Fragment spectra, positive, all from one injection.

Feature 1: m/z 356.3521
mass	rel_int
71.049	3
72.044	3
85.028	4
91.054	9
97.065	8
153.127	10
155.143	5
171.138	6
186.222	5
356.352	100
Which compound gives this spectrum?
Composition C22H46NO2+; not identified further. It comes off at 336 s.
Annotated peaks: 356.352: C22H46NO2+ (precursor); 186.222: C12H28N+ (loss of C10H18O2); 171.138: C10H19O2+ (loss of C12H27N); 155.143: C10H19O+; 153.127: C10H17O+; 97.065: C6H9O+; 91.054: C7H7+; 85.028: C4H5O2+; 72.044: C3H6NO+; 71.049: C4H7O+

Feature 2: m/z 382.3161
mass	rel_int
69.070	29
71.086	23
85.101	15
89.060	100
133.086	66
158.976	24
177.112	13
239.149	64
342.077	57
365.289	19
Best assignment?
Likely formula C19H40O6 ([M+NH4]+, ion C19H44NO6+). Class: Organooxygen compounds. It comes off at 359 s.
Annotated peaks: 365.289: C19H41O6+ (loss of NH3); 239.149: C10H23O6+ (loss of C9H21N); 177.112: C8H17O4+; 89.060: C4H9O2+; 85.101: C6H13+; 71.086: C5H11+; 69.070: C5H9+
Structure candidates for C19H40O6 [M+NH4]+, most likely first: CCCCCCCC(C)OCCOCCOCCOCCOCCO: 17%; 3,6,9,12,15-Pentaoxatetracosan-1-ol, CCCCCCCCCOCCOCCOCCOCCOCCO: 6%; CCCCCCC(CC)OCCOCCOCCOCCOCCO: 5%; something else: 72%

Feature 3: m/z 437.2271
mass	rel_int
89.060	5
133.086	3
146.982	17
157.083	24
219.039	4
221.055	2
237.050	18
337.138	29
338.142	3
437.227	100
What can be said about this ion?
Likely formula C18H39O8P ([M+Na]+, ion C18H39NaO8P+). Class: Organic phosphoric acids and derivatives. It comes off at 357 s.
Annotated peaks: 437.227: C18H39NaO8P+ (precursor); 337.138: C12H27NaO7P+ (loss of C6H12O); 237.050: C6H15NaO6P+; 221.055: C6H15NaO5P+; 219.039: C6H13NaO5P+; 157.083: C6H14NaO3+; 146.982: C2H5NaO4P+; 89.060: C4H9O2+
Structure candidates for C18H39O8P [M+Na]+, most likely first: bis(2-butoxyethyl) 2-(4-hydroxybutoxy)ethyl phosphate, CCCCOCCOP(=O)(OCCOCCCC)OCCOCCCCO: 36%; bis(2-butoxyethyl) 2-(3-hydroxybutoxy)ethyl phosphate, CCCCOCCOP(=O)(OCCOCCCC)OCCOCCC(C)O: 25%; bis(2-butoxyethyl) 2-(2-hydroxybutoxy)ethyl phosphate, CCCCOCCOP(=O)(OCCOCCCC)OCCOCC(O)CC (in silico): 4%; something else: 35%

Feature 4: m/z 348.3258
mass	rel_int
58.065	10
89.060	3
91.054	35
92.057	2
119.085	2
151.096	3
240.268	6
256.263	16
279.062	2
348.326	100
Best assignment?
Likely formula C23H42NO ([M]+, ion C23H42NO+). Class: Benzene and substituted derivatives. It comes off at 341 s.
Annotated peaks: 348.326: C23H42NO+ (precursor); 256.263: C16H34NO+ (loss of C7H8); 240.268: C16H34N+ (loss of C7H8O); 119.085: C9H11+; 91.054: C7H7+; 58.065: C3H8N+
Structure candidates for C23H42NO [M]+, most likely first: CCCCCCCCCCCCC(O)C[N+](C)(C)Cc1ccccc1 (in silico): 8%; CC(O)CCCCCCCCCCCC[N+](C)(C)Cc1ccccc1 (in silico): 3%; something else: 89%

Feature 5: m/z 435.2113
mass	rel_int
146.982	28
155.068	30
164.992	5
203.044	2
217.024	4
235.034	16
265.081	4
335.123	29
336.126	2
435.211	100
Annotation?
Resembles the [M+Na]+ spectrum of a known compound (CCCCOCCOP(=O)(OCCOCCCC)OCCOCCC(C)O, m/z 437.2275); the precursor differs by -H2. That gives C18H37O8P ([M+Na]+). Suggests two fewer hydrogens (one more ring or double bond). It comes off at 334 s.
Annotated peaks: 435.211: C18H37NaO8P+ (precursor); 335.123: C12H25NaO7P+ (loss of C6H12O); 235.034: C6H13NaO6P+; 217.024: C6H11NaO5P+; 203.044: C6H13NaO4P+; 164.992: C2H7NaO5P+; 155.068: C6H12NaO3+; 146.982: C2H5NaO4P+

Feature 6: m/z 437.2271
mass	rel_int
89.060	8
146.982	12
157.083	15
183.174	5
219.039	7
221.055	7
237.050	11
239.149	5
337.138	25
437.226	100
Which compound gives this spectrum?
Likely formula C18H39O8P ([M+Na]+, ion C18H39NaO8P+). It comes off at 329 s.
Annotated peaks: 437.226: C18H39NaO8P+ (precursor); 337.138: C12H27NaO7P+ (loss of C6H12O); 237.050: C6H15NaO6P+; 221.055: C6H15NaO5P+; 219.039: C6H13NaO5P+; 183.174: C12H23O+; 157.083: C6H14NaO3+; 146.982: C2H5NaO4P+; 89.060: C4H9O2+
Structure candidates for C18H39O8P [M+Na]+, most likely first: bis(2-butoxyethyl) 2-(3-hydroxybutoxy)ethyl phosphate, CCCCOCCOP(=O)(OCCOCCCC)OCCOCCC(C)O: 9%; bis(2-butoxyethyl) 2-(4-hydroxybutoxy)ethyl phosphate, CCCCOCCOP(=O)(OCCOCCCC)OCCOCCCCO: 9%; something else: 82%

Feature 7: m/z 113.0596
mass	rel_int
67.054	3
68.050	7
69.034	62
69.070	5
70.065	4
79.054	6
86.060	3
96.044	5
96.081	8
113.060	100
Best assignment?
Composition C6H9O2+; not identified further. It comes off at 340 s.
Annotated peaks: 113.060: C6H9O2+ (precursor); 69.070: C5H9+ (loss of CO2); 69.034: C4H5O+ (loss of C2H4O); 67.054: C5H7+ (loss of CH2O2)
Structure candidates for C6H10O3 [M+H-H2O]+, most likely first: (Hydroxyethyl)methacrylate, C=C(C)C(=O)OCCO: 39%; something else: 61%

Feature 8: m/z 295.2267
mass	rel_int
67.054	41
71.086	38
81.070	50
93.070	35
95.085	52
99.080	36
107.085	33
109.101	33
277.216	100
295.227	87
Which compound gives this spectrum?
Composition C18H31O3+; not identified further. It comes off at 353 s.
Annotated peaks: 295.227: C18H31O3+ (precursor); 277.216: C18H29O2+ (loss of H2O); 109.101: C8H13+ (loss of C10H18O3); 107.085: C8H11+ (loss of C10H20O3); 99.080: C6H11O+ (loss of C12H20O2); 95.085: C7H11+; 93.070: C7H9+; 81.070: C6H9+; 71.086: C5H11+; 67.054: C5H7+

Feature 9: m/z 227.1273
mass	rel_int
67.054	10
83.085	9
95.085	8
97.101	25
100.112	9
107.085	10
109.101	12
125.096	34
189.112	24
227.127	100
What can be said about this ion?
Composition C12H19O4+; not identified further. May be an in-source fragment. It comes off at 348 s.
Annotated peaks: 227.127: C12H19O4+ (precursor); 189.112: C9H17O4+ (loss of C3H2); 125.096: C8H13O+ (loss of C4H6O3); 109.101: C8H13+ (loss of C4H6O4); 107.085: C8H11+ (loss of C4H8O4); 97.101: C7H13+ (loss of C5H6O4); 95.085: C7H11+ (loss of C5H8O4); 83.085: C6H11+ (loss of C6H8O4); 67.054: C5H7+ (loss of C7H12O4)

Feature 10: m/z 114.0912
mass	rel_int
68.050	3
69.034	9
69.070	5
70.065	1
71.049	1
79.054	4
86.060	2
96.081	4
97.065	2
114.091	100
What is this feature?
Composition C6H12NO+; not identified further. It comes off at 323 s.
Annotated peaks: 114.091: C6H12NO+ (precursor); 97.065: C6H9O+ (loss of NH3); 96.081: C6H10N+ (loss of H2O); 86.060: C4H8NO+ (loss of C2H4); 79.054: C6H7+ (loss of H2O + NH3); 71.049: C4H7O+ (loss of C2H5N); 70.065: C4H8N+ (loss of C2H4O); 69.070: C5H9+ (loss of CH3NO); 69.034: C4H5O+ (loss of C2H7N); 68.050: C4H6N+ (loss of C2H6O)

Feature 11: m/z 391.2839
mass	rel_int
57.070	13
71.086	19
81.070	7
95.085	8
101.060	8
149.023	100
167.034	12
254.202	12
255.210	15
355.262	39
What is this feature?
Composition C24H39O4+; not identified further. It comes off at 342 s.
Annotated peaks: 355.262: C24H35O2+ (loss of 2 H2O); 255.210: C19H27+ (loss of C5H12O4); 254.202: C19H26+•; 167.034: C8H7O4+; 149.023: C8H5O3+; 101.060: C5H9O2+; 95.085: C7H11+; 81.070: C6H9+; 71.086: C5H11+; 57.070: C4H9+

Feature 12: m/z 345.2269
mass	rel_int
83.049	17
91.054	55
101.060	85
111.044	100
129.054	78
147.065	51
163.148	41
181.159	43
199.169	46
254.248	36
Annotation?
Likely formula C18H32O6 ([M+H]+, ion C18H33O6+). It comes off at 344 s.
Annotated peaks: 199.169: C12H23O2+ (loss of C6H10O4); 181.159: C12H21O+ (loss of C6H12O5); 163.148: C12H19+ (loss of C6H14O6); 147.065: C6H11O4+ (loss of C12H22O2); 129.054: C6H9O3+; 111.044: C6H7O2+; 101.060: C5H9O2+; 91.054: C7H7+; 83.049: C5H7O+
Structure candidates for C18H32O6 [M+H]+, most likely first: O=C(O)CCCCCCCCCCCOC(=O)CCCCC(=O)O (in silico): 12%; something else: 88%

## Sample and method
Source given for the study: built environment
MS platform: Q Exactive
Extract: 50% ethanol
Method: C18 positive ESI Q Exactive Plus
Surface location: elevatorFloor
Material: linoleum surface swab
Setting: research building
Study: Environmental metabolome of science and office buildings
